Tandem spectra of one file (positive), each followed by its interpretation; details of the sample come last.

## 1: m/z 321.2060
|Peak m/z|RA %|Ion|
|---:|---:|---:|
|91.0543|36|C7H7+|
|95.0855|21|C7H11+|
|107.0492|100|C7H7O+|
|107.0855|20|C8H11+|
|108.0525|49||
|109.1012|19|C8H13+|
|121.1012|27|C9H13+|
|133.1012|19|C10H13+ (loss of C9H16O4)|
|191.1430|19|C13H19O+ (loss of C6H10O3)|
|212.2373|21||
|213.2408|47||
|214.2530|21||
|215.2564|40||
|219.1379|48|C14H19O2+ (loss of C5H10O2)|
|229.2358|19||
|275.2007|18|C18H27O2+ (loss of CH2O2)|
|303.1954|24|C19H27O3+ (loss of H2O)|
|321.2058|56|precursor|
Annotation: Ion formula C19H29O4+; adduct and structure open. Confidence 1.00. Elutes at 10.0 min.

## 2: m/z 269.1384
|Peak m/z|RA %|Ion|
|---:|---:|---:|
|111.0440|10|C6H7O2+ (loss of C8H14O3)|
|115.0389|6|C5H7O3+ (loss of C9H14O2)|
|125.0233|2||
|125.0597|3||
|149.0960|2||
|153.0546|13|C8H9O3+ (loss of C6H12O2)|
|163.0389|2||
|163.1117|3||
|181.0495|5|C9H9O4+ (loss of C5H12O)|
|181.0859|3||
|181.1221|5|C11H17O2+ (loss of C3H4O3)|
|191.1065|8|C12H15O2+ (loss of C2H6O3)|
|209.1172|100|C12H17O3+ (loss of C2H4O2)|
|213.1118|5|C11H17O4+ (loss of C3H4O)|
|219.1015|3||
|237.1122|39|C13H17O4+ (loss of CH4O)|
|251.1264|2||
|269.1389|2|precursor|
Annotation: Ion formula C14H21O5+; adduct and structure open. Confidence 1.00. Elutes at 10.1 min.

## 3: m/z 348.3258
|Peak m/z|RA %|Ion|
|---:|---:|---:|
|81.0701|19|C6H9+|
|83.0857|28|C6H11+|
|91.0543|100|C7H7+|
|95.0855|22|C7H11+|
|97.1013|22|C7H13+|
|109.1012|35|C8H13+|
|127.1119|16|C8H15O+|
|136.1121|66|C9H14N+|
|156.1750|26|C10H22N+ (loss of C13H20O)|
|186.2217|27|C12H28N+ (loss of C11H14O)|
|211.2058|27|C14H27O+ (loss of C9H15N)|
|240.2686|19|C16H34N+ (loss of C7H8O)|
|256.2633|15|C16H34NO+ (loss of C7H8)|
|268.3001|15|C18H38N+ (loss of C5H4O)|
|271.1712|15||
|292.1238|18||
|299.1672|22||
|312.3263|74||
Annotation: Ion formula C23H42NO+; adduct and structure open. Confidence 0.99. Elutes at 10.1 min.

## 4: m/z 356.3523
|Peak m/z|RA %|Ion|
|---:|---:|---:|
|81.0701|3|C6H9+|
|84.0810|3|C5H10N+|
|91.0543|2|C7H7+|
|93.0699|4|C7H9+|
|95.0856|5|C7H11+|
|97.0649|3|C6H9O+|
|107.0856|4|C8H11+|
|109.1012|2|C8H13+|
|127.1118|3|C8H15O+|
|135.1168|4|C10H15+|
|153.1275|11|C10H17O+|
|155.1431|21|C10H19O+|
|171.1380|20|C10H19O2+ (loss of C12H27N)|
|186.2218|7|C12H28N+ (loss of C10H18O2)|
|202.2166|2|C12H28NO+ (loss of C10H18O)|
|315.1945|2||
|338.2139|3||
|356.3528|100|precursor|
Annotation: Ion formula C22H46NO2+; adduct and structure open. Confidence 0.99. Elutes at 10.1 min.

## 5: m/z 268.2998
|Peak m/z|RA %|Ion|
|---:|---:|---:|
|83.0858|1||
|84.0809|13|C5H10N+ (loss of C13H28)|
|86.0601|1||
|98.0965|1||
|112.1121|1||
|154.1591|3|C10H20N+ (loss of C8H18)|
|155.1669|3||
|156.1748|60|C10H22N+ (loss of C8H16)|
|158.1904|1||
|182.1903|1||
|194.1260|2||
|268.3000|100|precursor|
Annotation: Ion formula C18H38N+; adduct and structure open. Confidence 1.00. Elutes at 10.1 min.

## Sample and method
Source given for the study: environmental samples
MS platform: Q Exactive
Preparation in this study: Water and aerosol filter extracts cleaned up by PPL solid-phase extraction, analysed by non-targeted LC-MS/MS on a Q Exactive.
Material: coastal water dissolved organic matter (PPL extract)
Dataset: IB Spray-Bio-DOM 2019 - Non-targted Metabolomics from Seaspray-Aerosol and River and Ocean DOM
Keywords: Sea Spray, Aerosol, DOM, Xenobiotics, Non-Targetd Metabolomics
